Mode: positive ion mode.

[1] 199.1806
55.935/87, 57.034/96 = C3H5O+, 69.070/57 = C5H9+, 72.045/93 = C3H6NO+, 74.097/999 = C4H12N+, 81.070/77 = C6H9+, 83.086/85 = C6H11+, 95.086/60 = C7H11+, 100.076/282 = C5H10NO+ (C6H13N lost), 106.992/53, 128.951/179, 135.945/78, 145.101/64, 146.961/115, 157.100/62, 172.096/88, 177.955/55, 199.180/229 = C11H23N2O+ precursor
ID: Likely formula C11H22N2O ([M+H]+, ion C11H23N2O+). Likely class: Organic carbonic acids and derivatives. Elutes at 252 s.
Candidates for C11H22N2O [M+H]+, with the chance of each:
- 3-cyclohexyl-1,1-diethylurea, CCN(CC)C(=O)NC1CCCCC1: 45%
- not listed: 55%

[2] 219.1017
119.086/155 = C9H11+, 129.070/245 = C10H9+ (C3H6O3 lost), 131.086/400 = C10H11+ (C3H4O3 lost), 133.102/139, 141.070/216 = C11H9+ (C2H6O3 lost), 147.117/144, 157.064/243 = C11H9O+ (C2H6O2 lost), 159.081/360 = C11H11O+ (C2H4O2 lost), 159.117/193, 161.097/137 = C11H13O+ (C2H2O2 lost), 174.067/579 = C11H10O2+•, 175.074/181, 189.091/999 = C12H13O2+ (CH2O lost), 190.095/190, 194.011/211, 201.091/479 = C13H13O2+ (H2O lost), 203.143/214, 219.101/844 = C13H15O3+ precursor
ID: Composition C13H15O3+; not identified further. Elutes at 248 s.

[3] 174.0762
56.050/154 = C3H6N+, 56.965/81, 57.034/999 = C3H5O+, 72.045/70 = C3H6NO+, 86.061/113 = C4H8NO+ (C3H4O3 lost), 104.071/267 = C4H10NO2+ (C3H2O2 lost), 105.055/75 = C4H9O3+ (C3H3NO lost), 110.061/68 = C6H8NO+ (CH2O2 + H2O lost), 128.071/229 = C6H10NO2+ (CH2O2 lost), 131.001/114, 132.066/190 = C5H10NO3+ (C2H2O lost), 132.081/130, 146.081/393 = C6H12NO3+ (CO lost), 148.097/425, 149.012/225, 151.938/76, 158.081/182, 174.076/503 = C7H12NO4+ precursor
ID: Composition C7H12NO4+; not identified further. Elutes at 241 s.

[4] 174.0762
56.050/133 = C3H6N+, 56.965/71, 57.034/999 = C3H5O+, 72.045/83 = C3H6NO+, 86.060/144 = C4H8NO+ (C3H4O3 lost), 87.045/78 = C4H7O2+ (C3H5NO2 lost), 104.071/241 = C4H10NO2+ (C3H2O2 lost), 105.055/90 = C4H9O3+ (C3H3NO lost), 128.071/244 = C6H10NO2+ (CH2O2 lost), 131.002/102, 132.066/185 = C5H10NO3+ (C2H2O lost), 132.080/141, 146.081/379 = C6H12NO3+ (CO lost), 148.097/450, 149.012/205, 151.938/76, 158.081/196, 174.076/521 = C7H12NO4+ precursor
ID: Composition C7H12NO4+; not identified further. Elutes at 247 s.

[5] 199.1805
57.034/89 = C3H5O+, 72.045/73 = C3H6NO+, 74.097/999 = C4H12N+, 81.070/112 = C6H9+, 83.086/93 = C6H11+, 88.969/58, 95.086/81 = C7H11+, 100.076/259 = C5H10NO+ (C6H13N lost), 106.992/62, 128.951/192, 135.945/71, 146.961/99, 153.956/77, 157.100/55, 159.116/62, 172.096/80, 194.944/61, 199.180/197 = C11H23N2O+ precursor
ID: Likely formula C11H22N2O ([M+H]+, ion C11H23N2O+). Likely class: Organic carbonic acids and derivatives. Elutes at 260 s.
Candidates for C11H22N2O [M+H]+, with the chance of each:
- 3-cyclohexyl-1,1-diethylurea, CCN(CC)C(=O)NC1CCCCC1: 45%
- not listed: 55%

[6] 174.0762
56.050/126 = C3H6N+, 56.966/73, 57.034/999 = C3H5O+, 72.045/74 = C3H6NO+, 86.061/130 = C4H8NO+ (C3H4O3 lost), 87.044/65 = C4H7O2+ (C3H5NO2 lost), 104.071/274 = C4H10NO2+ (C3H2O2 lost), 105.055/77 = C4H9O3+ (C3H3NO lost), 128.071/233 = C6H10NO2+ (CH2O2 lost), 131.002/117, 132.066/199 = C5H10NO3+ (C2H2O lost), 132.081/137, 146.081/404 = C6H12NO3+ (CO lost), 148.097/453, 149.012/218, 151.938/74, 158.082/204, 174.076/550 = C7H12NO4+ precursor
ID: Composition C7H12NO4+; not identified further. Elutes at 235 s.

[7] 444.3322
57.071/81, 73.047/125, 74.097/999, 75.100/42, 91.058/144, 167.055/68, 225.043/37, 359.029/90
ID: Unassigned. Elutes at 233 s.

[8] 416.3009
57.071/125 = C4H9+, 70.066/36, 71.086/124 = C5H11+, 74.097/999 = C4H12N+, 85.102/67 = C6H13+, 149.023/81 = C8H5O3+
ID: Composition C22H42NO6+; not identified further. Elutes at 233 s.

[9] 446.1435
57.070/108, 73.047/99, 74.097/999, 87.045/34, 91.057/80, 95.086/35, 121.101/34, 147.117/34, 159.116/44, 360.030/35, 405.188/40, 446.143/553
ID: No confident match or formula. Elutes at 257 s.

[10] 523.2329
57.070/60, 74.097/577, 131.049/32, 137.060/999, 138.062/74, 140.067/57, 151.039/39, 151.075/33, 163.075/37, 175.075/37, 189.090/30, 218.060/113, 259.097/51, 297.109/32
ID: Not annotated. Elutes at 255 s.

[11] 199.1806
55.935/52, 57.034/113 = C3H5O+, 57.070/57 = C4H9+, 72.045/66 = C3H6NO+, 74.097/999 = C4H12N+, 81.070/55 = C6H9+, 83.086/63 = C6H11+, 100.076/280 = C5H10NO+ (C6H13N lost), 106.992/50, 109.102/50 = C8H13+ (C3H10N2O lost), 128.071/69, 128.951/158, 135.945/79, 145.101/61, 146.961/78, 155.975/67, 172.098/118, 199.180/218 = C11H23N2O+ precursor
ID: Likely formula C11H22N2O ([M+H]+, ion C11H23N2O+). Likely class: Organic carbonic acids and derivatives. Elutes at 234 s.
Candidates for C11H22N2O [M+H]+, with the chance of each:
- 3-cyclohexyl-1,1-diethylurea, CCN(CC)C(=O)NC1CCCCC1: 45%
- not listed: 55%

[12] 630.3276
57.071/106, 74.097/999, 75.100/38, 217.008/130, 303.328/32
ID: Not annotated. Elutes at 242 s.

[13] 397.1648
57.071/98 = C4H9+, 74.097/936, 137.060/999 = C8H9O2+, 138.063/100, 151.075/128 = C9H11O2+, 161.060/86 = C10H9O2+, 198.068/86, 199.074/80, 213.091/209 = C14H13O2+, 215.106/78 = C14H15O2+, 220.133/102, 225.090/114 = C15H13O2+, 243.102/153 = C15H15O3+, 273.113/474 = C16H17O4+, 274.115/101, 354.146/119 = C21H22O5+•, 379.153/85, 397.163/261 = C23H25O6+ precursor
ID: Composition C23H25O6+; not identified further. Elutes at 235 s.

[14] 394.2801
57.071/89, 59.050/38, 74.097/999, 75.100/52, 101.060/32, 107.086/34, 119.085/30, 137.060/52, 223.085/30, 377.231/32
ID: Not annotated. Elutes at 231 s.

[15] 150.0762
56.050/373 = C3H6N+ (C2H6O4 lost), 57.034/374 = C3H5O+ (C2H7NO3 lost), 68.983/142, 70.942/163, 82.014/157, 86.060/238 = C4H8NO+ (CH2O2 + H2O lost), 86.993/138, 100.025/262, 104.071/498 = C4H10NO2+ (CH2O2 lost), 105.963/168, 107.086/133, 111.969/167, 116.967/159, 122.081/273 = C4H12NO3+ (CO lost), 128.019/578, 132.066/999 = C5H10NO3+ (H2O lost), 132.102/154, 146.030/165
ID: Likely formula C5H11NO4 ([M+H]+, ion C5H12NO4+). Elutes at 233 s.

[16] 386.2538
57.070/95 = C4H9+, 74.097/999, 75.100/32, 89.060/39, 93.070/36, 221.184/56, 221.206/31, 371.182/158
ID: Composition C20H36NO6+; not identified further. Elutes at 237 s.

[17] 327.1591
74.097/639, 93.070/86 = C7H9+, 98.984/251, 103.054/89 = C8H7+, 109.065/83 = C7H9O+, 109.101/89 = C8H13+, 131.049/242 = C9H7O+, 133.065/485 = C9H9O+, 135.080/151 = C9H11O+, 137.060/999 = C8H9O2+, 138.062/81, 145.065/105 = C10H9O+, 151.075/114 = C9H11O2+, 163.075/638 = C10H11O2+, 187.112/78 = C13H15O+, 217.919/223, 283.168/110, 303.332/80
ID: Composition C20H23O4+; not identified further. Elutes at 240 s.

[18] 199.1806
57.034/100 = C3H5O+, 57.071/65 = C4H9+, 72.045/117 = C3H6NO+, 74.097/999 = C4H12N+, 81.070/97 = C6H9+, 83.086/86 = C6H11+, 95.086/96 = C7H11+, 100.076/290 = C5H10NO+ (C6H13N lost), 109.102/119 = C8H13+ (C3H10N2O lost), 128.071/68, 128.951/189, 135.946/68, 143.086/64, 146.962/127, 155.974/79, 172.097/118, 194.943/68, 199.180/207 = C11H23N2O+ precursor
ID: Likely formula C11H22N2O ([M+H]+, ion C11H23N2O+). Elutes at 228 s.
Candidates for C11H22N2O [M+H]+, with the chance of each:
- 3-cyclohexyl-1,1-diethylurea, CCN(CC)C(=O)NC1CCCCC1: 45%
- not listed: 55%

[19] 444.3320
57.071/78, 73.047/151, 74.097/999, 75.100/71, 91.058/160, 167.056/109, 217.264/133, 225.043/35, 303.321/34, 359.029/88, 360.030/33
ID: No confident match or formula. Elutes at 250 s.

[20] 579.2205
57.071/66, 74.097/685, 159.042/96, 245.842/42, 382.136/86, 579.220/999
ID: No annotation. Elutes at 248 s.

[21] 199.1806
55.935/82, 57.034/69 = C3H5O+, 69.070/60 = C5H9+, 72.045/83 = C3H6NO+, 74.097/999 = C4H12N+, 83.086/89 = C6H11+, 98.060/53 = C5H8NO+, 100.076/306 = C5H10NO+ (C6H13N lost), 125.003/56, 128.070/64, 128.951/206, 135.945/100, 145.101/61, 146.961/87, 157.101/59, 172.097/113, 194.943/79, 199.180/207 = C11H23N2O+ precursor
ID: Likely formula C11H22N2O ([M+H]+, ion C11H23N2O+). Likely class: Organic carbonic acids and derivatives. Elutes at 246 s.
Candidates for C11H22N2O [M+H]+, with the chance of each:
- 3-cyclohexyl-1,1-diethylurea, CCN(CC)C(=O)NC1CCCCC1: 45%
- not listed: 55%

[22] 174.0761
56.050/134 = C3H6N+, 57.034/999 = C3H5O+, 72.045/75 = C3H6NO+, 86.060/126 = C4H8NO+ (C3H4O3 lost), 104.071/272 = C4H10NO2+ (C3H2O2 lost), 105.055/72 = C4H9O3+ (C3H3NO lost), 128.071/242 = C6H10NO2+ (CH2O2 lost), 131.002/108, 131.086/106, 132.065/170 = C5H10NO3+ (C2H2O lost), 132.081/139, 146.081/413 = C6H12NO3+ (CO lost), 148.097/438, 149.012/167, 151.938/81, 158.081/184, 159.080/280, 174.076/498 = C7H12NO4+ precursor
ID: Composition C7H12NO4+; not identified further. Elutes at 258 s.

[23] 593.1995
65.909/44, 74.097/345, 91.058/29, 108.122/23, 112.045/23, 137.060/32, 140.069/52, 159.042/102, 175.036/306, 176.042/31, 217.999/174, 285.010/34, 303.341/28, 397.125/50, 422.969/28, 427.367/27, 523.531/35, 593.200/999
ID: Not annotated. Elutes at 235 s.

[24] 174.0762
56.050/133 = C3H6N+, 56.965/73, 57.034/999 = C3H5O+, 72.045/67 = C3H6NO+, 86.061/126 = C4H8NO+ (C3H4O3 lost), 87.044/63 = C4H7O2+ (C3H5NO2 lost), 104.071/290 = C4H10NO2+ (C3H2O2 lost), 105.055/87 = C4H9O3+ (C3H3NO lost), 128.071/235 = C6H10NO2+ (CH2O2 lost), 131.002/128, 132.066/184 = C5H10NO3+ (C2H2O lost), 132.081/121, 146.081/403 = C6H12NO3+ (CO lost), 148.097/421, 149.012/260, 151.938/65, 158.081/184, 174.076/546 = C7H12NO4+ precursor
ID: Composition C7H12NO4+; not identified further. Elutes at 230 s.

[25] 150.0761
56.050/384 = C3H6N+ (C2H6O4 lost), 57.034/390 = C3H5O+ (C2H7NO3 lost), 70.942/132, 82.014/195, 86.061/253 = C4H8NO+ (CH2O2 + H2O lost), 86.993/167, 100.025/304, 104.071/476 = C4H10NO2+ (CH2O2 lost), 105.963/195, 111.969/166, 116.966/146, 118.035/119, 122.081/245 = C4H12NO3+ (CO lost), 128.019/677, 129.979/119, 132.066/999 = C5H10NO3+ (H2O lost), 132.102/163, 146.030/166
ID: Likely formula C5H11NO4 ([M+H]+, ion C5H12NO4+). Elutes at 253 s.

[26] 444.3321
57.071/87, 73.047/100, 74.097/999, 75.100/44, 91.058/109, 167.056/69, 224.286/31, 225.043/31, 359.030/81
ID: Not annotated. Elutes at 243 s.

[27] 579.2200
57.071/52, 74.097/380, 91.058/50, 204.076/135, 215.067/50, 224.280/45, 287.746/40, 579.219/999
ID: No annotation. Elutes at 231 s.

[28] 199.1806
57.034/80 = C3H5O+, 57.070/70 = C4H9+, 69.070/76 = C5H9+, 72.045/68 = C3H6NO+, 74.097/999 = C4H12N+, 75.100/54, 81.070/62 = C6H9+, 83.086/119 = C6H11+, 98.060/61 = C5H8NO+, 100.076/303 = C5H10NO+ (C6H13N lost), 107.085/57 = C8H11+ (C3H12N2O lost), 128.951/141, 135.945/81, 145.101/56, 146.962/116, 172.097/112, 194.944/62, 199.181/210 = C11H23N2O+ precursor
ID: Likely formula C11H22N2O ([M+H]+, ion C11H23N2O+). Likely class: Organic carbonic acids and derivatives. Elutes at 240 s.
Candidates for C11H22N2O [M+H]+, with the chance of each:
- 3-cyclohexyl-1,1-diethylurea, CCN(CC)C(=O)NC1CCCCC1: 45%
- not listed: 55%

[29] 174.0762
56.050/137 = C3H6N+, 56.965/68, 57.034/999 = C3H5O+, 72.045/84 = C3H6NO+, 86.061/136 = C4H8NO+ (C3H4O3 lost), 87.044/95 = C4H7O2+ (C3H5NO2 lost), 104.071/266 = C4H10NO2+ (C3H2O2 lost), 105.055/80 = C4H9O3+ (C3H3NO lost), 128.071/223 = C6H10NO2+ (CH2O2 lost), 131.002/106, 132.066/191 = C5H10NO3+ (C2H2O lost), 132.081/148, 146.081/395 = C6H12NO3+ (CO lost), 148.097/449, 149.012/215, 158.081/183, 159.081/135, 174.076/535 = C7H12NO4+ precursor
ID: Composition C7H12NO4+; not identified further. Elutes at 252 s.

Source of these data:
Source given for the study: environmental samples
Instrument: Q Exactive HF
Preparation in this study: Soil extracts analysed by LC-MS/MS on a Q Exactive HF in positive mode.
Setting: forest
Method: positive mode LC-MS/MS, Q Exactive HF
Material: forest soil
Dataset: Tuebingen Forest Soil Meta-Metabolome
Keywords: Soil, Meta-Metabolome
